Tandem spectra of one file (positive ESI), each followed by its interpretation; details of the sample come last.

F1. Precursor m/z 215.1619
strong (>30%): 133.0997 [C10H13+ loss of C2H10O3] 151.1463 [C11H19+ loss of CH2O2 + H2O] 161.1305 [C12H17+ loss of 3 H2O] 169.1567 [C11H21O+ loss of CH2O2] 179.1410 [C12H19O+ loss of 2 H2O] 215.1614 [precursor]
medium (5-30%): 121.0997 [C9H13+ loss of C3H10O3] 123.0790 131.0840 [C10H11+ loss of C2H12O3] 135.1152 [C10H15+ loss of C2H8O3] 137.0945 [C9H13O+ loss of C3H10O2] 137.1308 [C10H17+ loss of C2H6O3] 145.0995 [C11H13+ loss of CH10O3] 155.0837 155.1411 [C10H19O+ loss of C2H4O2] 159.0786 159.1147 173.0941 184.0860 187.1095 197.1512 [C12H21O2+ loss of H2O] 200.0809
Result: Composition C12H23O3+; not identified further. RT 9.0 min.

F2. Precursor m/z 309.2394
strong (>30%): 151.1099 [C10H15O+] 277.2128 [C18H29O2+ loss of CH4O]
medium (5-30%): 121.0998 [C9H13+] 125.0946 [C8H13O+] 133.0996 [C10H13+] 135.1152 [C10H15+] 137.0581 [C8H9O2+] 145.0995 [C11H13+] 147.1151 [C11H15+] 149.1307 [C11H17+] 161.1305 [C12H17+] 163.1097 [C11H15O+] 165.1253 [C11H17O+] 171.1147 175.1461 [C13H19+] 179.1409 [C12H19O+] 193.1199 [C12H17O2+] 203.1253 241.1921 [C18H25+ loss of CH8O3] 259.2025 [C18H27O+ loss of CH6O2] 277.1768 309.2388 [precursor]
Result: Composition C19H33O3+; not identified further. RT 9.1 min.

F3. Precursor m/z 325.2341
strong (>30%): 133.0996 [C10H13+] 275.1973 [C18H27O2+ loss of CH6O2] 293.1709 293.2076 [C18H29O3+ loss of CH4O] 307.2230 [C19H31O3+ loss of H2O] 325.2311 [precursor]
medium (5-30%): 121.0999 [C9H13+] 125.0946 [C8H13O+] 135.0789 [C9H11O+] 137.0945 [C9H13O+] 145.0995 [C11H13+] 147.1151 [C11H15+] 149.0944 [C10H13O+] 159.1150 [C12H15+] 163.1098 [C11H15O+] 177.1254 [C12H17O+] 233.1508 247.1660 [C16H23O2+ loss of C3H10O2] 257.1869 [C18H25O+ loss of CH8O3] 261.1452 275.1611 289.2126 [C19H29O2+ loss of 2 H2O]
Result: Composition C19H33O4+; not identified further. RT 8.9 min.

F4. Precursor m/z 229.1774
strong (>30%): 151.0372 151.1463 [C11H19+ loss of C2H6O3] 161.1305 [C12H17+ loss of CH8O3] 215.1616 [C12H23O3+ loss of CH2]
medium (5-30%): 121.0997 [C9H13+] 123.0791 [C8H11O+] 133.0997 [C10H13+ loss of C3H12O3] 135.1153 [C10H15+ loss of C3H10O3] 137.1308 [C10H17+ loss of C3H8O3] 147.1151 [C11H15+ loss of C2H10O3] 151.1098 [C10H15O+ loss of C3H10O2] 155.0838 169.0993 169.1566 [C11H21O+ loss of C2H4O2] 173.0941 173.1305 179.1409 [C12H19O+ loss of CH6O2] 183.1147 187.1095 197.1511 [C12H21O2+ loss of CH4O] 201.1248 211.1091
Result: Likely formula C13H24O3 ([M+H]+, ion C13H25O3+). RT 9.0 min.

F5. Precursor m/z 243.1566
strong (>30%): 133.0996 [C10H13+] 135.1152 [C10H15+] 151.1099 [C10H15O+ loss of C3H8O3]
medium (5-30%): 123.0790 [C8H11O+] 123.1154 [C9H15+] 145.0996 [C11H13+ loss of C2H10O4] 147.1150 [C11H15+ loss of C2H8O4] 151.0735 155.0836 [C12H11+ loss of CH12O4] 165.1617 [C12H21+ loss of CH2O4] 169.0990 171.1149 [C13H15+ loss of H8O4] 175.1460 179.1045 [C11H15O2+ loss of C2H8O2] 183.1148 183.1355 [C11H19O2+ loss of C2H4O2] 193.1562 197.1299 207.1353 [C13H19O2+ loss of 2 H2O] 215.1403 223.1014 225.1246
Result: Likely formula C13H22O4 ([M+H]+, ion C13H23O4+). RT 9.0 min.

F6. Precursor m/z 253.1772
strong (>30%): 133.0996 [C10H13+] 175.1460 [C13H19+ loss of C2H6O3] 193.1563 [C13H21O+ loss of C2H4O2] 221.1508 [C14H21O2+ loss of CH4O] 235.1663 [C15H23O2+ loss of H2O] 253.1766 [precursor]
medium (5-30%): 121.0998 [C9H13+] 123.0789 [C8H11O+] 135.1152 [C10H15+] 137.0944 [C9H13O+] 147.0787 147.1150 [C11H15+] 159.1149 [C12H15+ loss of C3H10O3] 161.0941 161.1304 [C12H17+ loss of C3H8O3] 165.0890 [C10H13O2+ loss of C5H12O] 169.0839 [C9H13O3+ loss of C6H12] 179.1408 [C12H19O+ loss of C3H6O2] 189.1614 [C14H21+ loss of CH2O2 + H2O] 193.1199 [C12H17O2+ loss of C3H8O] 203.1405 [C14H19O+ loss of CH6O2] 225.1822 [C14H25O2+ loss of CO]
Result: Composition C15H25O3+; not identified further. RT 8.8 min.

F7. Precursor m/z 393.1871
strong (>30%): 393.1844 [precursor]
medium (5-30%): 241.1192 [C16H17O2+] 241.1555 [C17H21O+] 255.1348 [C17H19O2+] 269.1502 [C18H21O2+] 273.1454 [C17H21O3+] 283.1297 [C18H19O3+] 283.1655 [C19H23O2+] 287.1247 [C17H19O4+] 287.1608 [C18H23O3+] 301.1396 [C18H21O4+ loss of C3H8O3] 301.1757 [C19H25O3+ loss of C2H4O4] 315.1552 [C19H23O4+ loss of C2H6O3] 315.1912 [C20H27O3+ loss of CH2O4] 319.1500 [C18H23O5+ loss of C3H6O2] 329.1346 [C19H21O5+ loss of C2H8O2] 329.1709 [C20H25O4+ loss of CH2O2 + H2O] 333.1653 [C19H25O5+ loss of C2H4O2] 343.1497 [C20H23O5+ loss of CH6O2] 343.1860 361.1601 [C20H25O6+ loss of CH4O] 361.1969
Result: Likely formula C21H28O7 ([M+H]+, ion C21H29O7+). RT 8.6 min.

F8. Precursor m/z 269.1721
strong (>30%): 135.0789 [C9H11O+] 163.1462 [C12H19+] 173.1305 [C13H17+ loss of C2H8O4] 181.1566 [C12H21O+ loss of C3H4O3] 191.1408 [C13H19O+ loss of C2H6O3] 195.1356 [C12H19O2+ loss of C3H6O2] 209.1512 [C13H21O2+ loss of C2H4O2] 219.1354 [C14H19O2+ loss of CH6O2] 237.1457 [C14H21O3+ loss of CH4O] 255.1561 [C14H23O4+ loss of CH2]
medium (5-30%): 121.0999 [C9H13+] 125.0583 [C7H9O2+] 131.0841 [C10H11+] 135.1153 [C10H15+] 149.1308 [C11H17+] 159.1150 [C12H15+] 167.1411 [C11H19O+] 177.0891 177.1254 [C12H17O+ loss of C3H8O3] 201.1251 [C14H17O+ loss of CH8O3] 251.1614 [C15H23O3+ loss of H2O] 269.1715 [precursor]
Result: Composition C15H25O4+; not identified further. May be an in-source fragment. RT 9.0 min.

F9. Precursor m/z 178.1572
strong (>30%): 178.1568 [precursor]
medium (5-30%): 133.0996 [C10H13+ loss of C2H7N] 162.1258 [C11H16N+ loss of CH4] 176.1413
weak (<5%): 120.0794 [C8H10N+ loss of C4H10] 134.0948 [C9H12N+ loss of C3H8] 136.0739 136.1105 [C9H14N+ loss of C3H6] 137.0775 148.1105 [C10H14N+ loss of C2H6] 149.1181 [C10H15N+•] 163.1336
Result: Likely formula C12H19N ([M+H]+, ion C12H20N+). RT 8.8 min.
Candidates for C12H19N [M+H]+, with the chance of each: 2,6-Diisopropylaniline, CC(C)c1cccc(C(C)C)c1N, p=31% | none of these, p=69%

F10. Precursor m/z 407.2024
strong (>30%): 407.1996 [precursor]
medium (5-30%): 269.1505 [C18H21O2+] 297.1451 [C19H21O3+] 301.1762 [C19H25O3+] 315.1552 [C19H23O4+ loss of C3H8O3] 329.1708 [C20H25O4+ loss of C2H6O3] 343.1498 [C20H23O5+ loss of C2H8O2] 347.1810 [C20H27O5+ loss of C2H4O2] 375.1756 [C21H27O6+ loss of CH4O]
weak (<5%): 227.1404 [C16H19O+] 255.1348 [C17H19O2+] 273.1451 [C17H21O3+] 283.1293 283.1660 [C19H23O2+] 287.1243 [C17H19O4+] 287.1605 [C18H23O3+] 301.1400 [C18H21O4+] 333.1655 [C19H25O5+ loss of C3H6O2] 357.1649 [C21H25O5+ loss of CH6O2] 357.2018 389.1914 [C22H29O6+ loss of H2O] 389.3494
Result: Likely formula C22H30O7 ([M+H]+, ion C22H31O7+). RT 8.7 min.

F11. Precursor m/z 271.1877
strong (>30%): 133.0997 [C10H13+] 175.1460 [C13H19+ loss of C2H8O4] 193.1563 [C13H21O+ loss of C2H6O3] 203.1405 [C14H19O+ loss of CH8O3] 221.1510 [C14H21O2+ loss of CH6O2] 239.1615 [C14H23O3+ loss of CH4O] 257.1717 [C14H25O4+ loss of CH2]
medium (5-30%): 121.0998 [C9H13+] 123.0790 [C8H11O+] 135.1152 [C10H15+] 137.0945 [C9H13O+] 147.1151 [C11H15+] 151.1463 [C11H19+] 161.1305 [C12H17+] 179.1409 [C12H19O+ loss of C3H8O3] 185.1302 [C14H17+ loss of CH10O4] 207.1354 [C13H19O2+ loss of C2H8O2] 211.1093 211.1458 235.1665 [C15H23O2+ loss of 2 H2O] 253.1774 [C15H25O3+ loss of H2O] 271.1858 [precursor]
Result: Likely formula C15H26O4 ([M+H]+, ion C15H27O4+). RT 9.0 min.

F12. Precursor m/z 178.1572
strong (>30%): 178.1568 [precursor]
medium (5-30%): 133.0996 [C10H13+ loss of C2H7N] 162.1257 [C11H16N+ loss of CH4] 176.1413
weak (<5%): 120.0794 [C8H10N+ loss of C4H10] 134.0948 [C9H12N+ loss of C3H8] 136.0740 136.1105 [C9H14N+ loss of C3H6] 137.0773 148.1102 [C10H14N+ loss of C2H6] 149.1182 [C10H15N+•] 163.1335
Result: Likely formula C12H19N ([M+H]+, ion C12H20N+). RT 8.9 min.
Candidates for C12H19N [M+H]+, with the chance of each: 2,6-Diisopropylaniline, CC(C)c1cccc(C(C)C)c1N, p=31% | none of these, p=69%

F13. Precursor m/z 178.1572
strong (>30%): 178.1568 [precursor]
medium (5-30%): 133.0996 [C10H13+ loss of C2H7N] 162.1257 [C11H16N+ loss of CH4] 176.1413
weak (<5%): 120.0794 [C8H10N+ loss of C4H10] 134.0948 [C9H12N+ loss of C3H8] 136.0739 136.1104 [C9H14N+ loss of C3H6] 137.0774 148.1104 [C10H14N+ loss of C2H6] 149.1181 163.1334
Result: Likely formula C12H19N ([M+H]+, ion C12H20N+). RT 8.6 min.
Candidates for C12H19N [M+H]+, with the chance of each: 2,6-Diisopropylaniline, CC(C)c1cccc(C(C)C)c1N, p=31% | none of these, p=69%

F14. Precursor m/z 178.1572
strong (>30%): 178.1568 [precursor]
medium (5-30%): 133.0996 [C10H13+ loss of C2H7N] 162.1258 [C11H16N+ loss of CH4] 176.1413
weak (<5%): 120.0794 [C8H10N+ loss of C4H10] 134.0949 [C9H12N+ loss of C3H8] 136.1105 [C9H14N+ loss of C3H6] 137.0774 148.1105 [C10H14N+ loss of C2H6] 149.1181 [C10H15N+•] 163.1335
Result: Likely formula C12H19N ([M+H]+, ion C12H20N+). RT 8.7 min.
Candidates for C12H19N [M+H]+, with the chance of each: 2,6-Diisopropylaniline, CC(C)c1cccc(C(C)C)c1N, p=31% | none of these, p=69%

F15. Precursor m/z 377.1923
strong (>30%): 345.1652 [C20H25O5+ loss of CH4O] 377.1894 [precursor]
medium (5-30%): 171.1149 [C13H15+] 197.1300 [C15H17+] 225.1246 [C16H17O+] 229.1197 [C15H17O2+] 239.1400 [C17H19O+] 243.1352 [C16H19O2+] 257.1140 [C16H17O3+] 257.1503 [C17H21O2+] 267.1349 [C18H19O2+] 271.1659 [C18H23O2+] 273.1815 [C18H25O2+] 285.1085 285.1451 [C18H21O3+ loss of C3H8O3] 299.1605 [C19H23O3+ loss of C2H6O3] 303.1556 [C18H23O4+ loss of C3H6O2] 313.1397 [C19H21O4+ loss of C2H8O2] 317.1707 [C19H25O4+ loss of C2H4O2] 327.1546 [C20H23O4+ loss of CH6O2] 331.1859 [C20H27O4+ loss of CH2O2] 359.1801 [C21H27O5+ loss of H2O]
Result: Likely formula C21H28O6 ([M+H]+, ion C21H29O6+). RT 8.6 min.

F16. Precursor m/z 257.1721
strong (>30%): 175.1461 [C13H19+ loss of CH6O4] 193.1564 [C13H21O+ loss of CH2O2 + H2O] 221.1510 [C14H21O2+ loss of 2 H2O] 257.1717 [precursor]
medium (5-30%): 121.0999 [C9H13+] 123.0791 [C8H11O+] 133.0997 [C10H13+] 135.1153 [C10H15+] 137.0946 [C9H13O+] 143.0840 [C11H11+] 147.1151 [C11H15+] 149.1307 [C11H17+] 151.1464 [C11H19+] 157.0994 [C12H13+] 159.1149 [C12H15+ loss of C2H10O4] 161.1306 [C12H17+ loss of C2H8O4] 169.0992 [C13H13+ loss of CH12O4] 185.1303 [C14H17+ loss of H8O4] 197.1302 203.1407 [C14H19O+ loss of 3 H2O] 207.1354 [C13H19O2+ loss of CH6O2] 239.1614 [C14H23O3+ loss of H2O]
Result: Composition C14H25O4+; not identified further. RT 9.0 min.

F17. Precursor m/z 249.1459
strong (>30%): 179.0681 [C10H11O3+ loss of C5H10] 231.1351 [C15H19O2+ loss of H2O] 249.1455 [precursor]
medium (5-30%): 121.0998 [C9H13+] 123.0790 [C8H11O+] 133.0996 [C10H13+] 147.0787 [C10H11O+] 147.1151 [C11H15+] 151.0736 [C9H11O2+ loss of C6H10O] 161.0578 [C10H9O2+ loss of C5H12O] 161.0942 [C11H13O+ loss of C4H8O2] 161.1305 [C12H17+ loss of C3H4O3] 175.0733 [C11H11O2+ loss of C4H10O] 175.1097 [C12H15O+ loss of C3H6O2] 175.1461 [C13H19+ loss of C2H2O3] 185.1301 [C14H17+ loss of CH2O2 + H2O] 189.0888 [C12H13O2+ loss of C3H8O] 189.1250 [C13H17O+ loss of C2H4O2] 193.0837 [C11H13O3+ loss of C4H8] 203.1406 [C14H19O+ loss of CH2O2] 213.1248 [C15H17O+ loss of 2 H2O] 217.1197 [C14H17O2+ loss of CH4O]
Result: Likely formula C15H20O3 ([M+H]+, ion C15H21O3+). RT 8.7 min.

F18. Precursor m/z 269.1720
strong (>30%): 135.1153 [C10H15+] 149.1307 [C11H17+] 167.1410 [C11H19O+] 195.1355 [C12H19O2+ loss of C3H6O2] 209.1511 [C13H21O2+ loss of C2H4O2] 237.1458 [C14H21O3+ loss of CH4O]
medium (5-30%): 121.0998 [C9H13+] 133.0996 [C10H13+] 135.0788 [C9H11O+] 137.0945 [C9H13O+] 139.0737 [C8H11O2+] 149.0943 [C10H13O+] 151.1463 [C11H19+] 163.1460 [C12H19+] 173.1303 [C13H17+ loss of C2H8O4] 177.1252 [C12H17O+ loss of C3H8O3] 191.1407 [C13H19O+ loss of C2H6O3] 209.1303 219.1354 [C14H19O2+ loss of CH6O2] 251.1976 255.1562 [C14H23O4+ loss of CH2] 269.1714 [precursor]
Result: Composition C15H25O4+; not identified further. May be an in-source fragment. RT 8.9 min.

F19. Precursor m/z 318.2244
strong (>30%): 237.1456 [C14H21O3+ loss of C2H11NO2] 255.1559 [C14H23O4+ loss of C2H9NO]
medium (5-30%): 163.1462 [C12H19+] 181.1565 [C12H21O+] 209.1510 [C13H21O2+] 269.1714 [C15H25O4+ loss of CH7NO] 300.2650
weak (<5%): 173.1304 [C13H17+] 219.1353 [C14H19O2+ loss of C2H13NO3]
Result: Likely formula C16H28O5 ([M+NH4]+, ion C16H32NO5+). RT 9.1 min.
Candidates for C16H28O5 [M+NH4]+, with the chance of each: dimethyl 3-oxotetradecanedioate, COC(=O)CCCCCCCCCCC(=O)CC(=O)OC, p=33% | none of these, p=67%

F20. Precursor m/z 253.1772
strong (>30%): 175.1460 [C13H19+ loss of C2H6O3] 185.1302 [C14H17+ loss of CH8O3] 193.1563 [C13H21O+ loss of C2H4O2] 203.1405 [C14H19O+ loss of CH6O2] 221.1509 [C14H21O2+ loss of CH4O] 253.1767 [precursor]
medium (5-30%): 121.0998 [C9H13+] 123.0790 [C8H11O+] 133.0996 [C10H13+] 135.1152 [C10H15+] 137.0945 [C9H13O+] 141.0894 [C8H13O2+] 143.0838 147.1151 [C11H15+] 161.1306 [C12H17+ loss of C3H8O3] 175.0733 189.1617 [C14H21+ loss of CH2O2 + H2O] 193.1200 [C12H17O2+ loss of C3H8O] 225.1821 [C14H25O2+ loss of CO] 235.1088 235.1666 [C15H23O2+ loss of H2O] 239.1612 [C14H23O3+ loss of CH2]
Result: Composition C15H25O3+; not identified further. RT 8.7 min.

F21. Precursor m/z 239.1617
strong (>30%): 165.1254 [C11H17O+ loss of C3H6O2] 221.1509 [C14H21O2+ loss of H2O] 239.1614 [precursor]
medium (5-30%): 121.0998 [C9H13+] 123.0791 [C8H11O+] 133.0996 [C10H13+] 135.1153 [C10H15+] 137.0945 [C9H13O+] 147.1151 [C11H15+ loss of C3H8O3] 161.1306 [C12H17+ loss of C2H6O3] 175.1461 [C13H19+ loss of CH2O2 + H2O] 179.1046 [C11H15O2+ loss of C3H8O] 179.1410 [C12H19O+ loss of C2H4O2] 185.1304 [C14H17+ loss of 3 H2O] 193.1564 [C13H21O+ loss of CH2O2] 203.1407 [C14H19O+ loss of 2 H2O] 207.1355 [C13H19O2+ loss of CH4O]
weak (<5%): 151.1101 [C10H15O+ loss of C4H8O2] 161.0940 [C11H13O+ loss of C3H10O2] 189.1251 [C13H17O+ loss of CH6O2] 207.0995
Result: Composition C14H23O3+; not identified further. Possibly an in-source product of F20. RT 8.7 min.

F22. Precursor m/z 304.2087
strong (>30%): 167.1410 [C11H19O+] 223.1301 [C13H19O3+ loss of C2H11NO2] 241.1404 [C13H21O4+ loss of C2H9NO]
medium (5-30%): 136.1104 149.1306 [C11H17+] 159.1148 [C12H15+] 177.1252 [C12H17O+] 187.1095 [C13H15O+] 195.1355 [C12H19O2+] 205.1198 [C13H17O2+ loss of C2H13NO3] 255.1559 [C14H23O4+ loss of CH7NO]
weak (<5%): 145.0994 [C11H13+] 212.2345
Result: Likely formula C15H26O5 ([M+NH4]+, ion C15H30NO5+). RT 8.6 min.

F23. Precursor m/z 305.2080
strong (>30%): 273.1816 [C18H25O2+ loss of CH4O] 305.2072 [precursor]
medium (5-30%): 131.0840 [C10H11+] 133.0997 [C10H13+] 135.0789 [C9H11O+] 143.0839 [C11H11+] 145.0995 [C11H13+] 147.0787 [C10H11O+] 147.1151 [C11H15+] 149.0944 [C10H13O+] 157.0993 [C12H13+] 159.1149 [C12H15+] 161.0942 [C11H13O+] 171.1148 [C13H15+] 175.1097 [C12H15O+] 185.1302 [C14H17+] 227.1403 [C16H19O+ loss of C3H10O2] 245.1143 245.1507 [C16H21O2+ loss of C3H8O] 245.1872 [C17H25O+ loss of C2H4O2] 273.1458 287.1609
Result: Composition C19H29O3+; not identified further. RT 8.7 min.

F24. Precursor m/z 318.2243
strong (>30%): 255.1560 [C14H23O4+ loss of C2H9NO]
medium (5-30%): 167.1411 [C11H19O+] 201.1250 [C14H17O+] 209.1510 [C13H21O2+] 219.1353 [C14H19O2+ loss of C2H13NO3] 237.1457 [C14H21O3+ loss of C2H11NO2] 241.1768 [C14H25O3+ loss of C2H7NO2] 269.1715 [C15H25O4+ loss of CH7NO] 277.1958
weak (<5%): 173.1305 [C13H17+] 191.1408 [C13H19O+] 277.1383
Result: Likely formula C16H28O5 ([M+NH4]+, ion C16H32NO5+). RT 8.9 min.
Candidates for C16H28O5 [M+NH4]+, with the chance of each: dimethyl 3-oxotetradecanedioate, COC(=O)CCCCCCCCCCC(=O)CC(=O)OC, p=33% | none of these, p=67%

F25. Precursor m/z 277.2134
strong (>30%): 137.0581 [C8H9O2+] 217.1197 245.1506 277.2119 [precursor]
medium (5-30%): 121.0999 [C9H13+] 133.0996 [C10H13+] 135.1153 [C10H15+] 145.0995 [C11H13+] 147.1151 [C11H15+] 149.1308 [C11H17+] 157.0994 161.0941 [C11H13O+] 161.1305 [C12H17+] 171.1148 175.1098 [C12H15O+] 189.1250 [C13H17O+ loss of C5H12O] 199.1456 [C15H19+ loss of C3H10O2] 203.1042 203.1405 [C14H19O+ loss of C4H10O] 217.1562 [C15H21O+ loss of C3H8O] 245.1145 259.2024 [C18H27O+ loss of H2O]
Result: Composition C18H29O2+; not identified further. RT 9.0 min.

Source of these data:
MS platform: Orbitrap Fusion
Preparation in this study: Positive mode LC-MS/MS on an Orbitrap Fusion; MS2 acquisition.
Method: positive mode, MS2, Orbitrap Fusion
Data set: DOM Interlab-LCMS 2021 - lab20
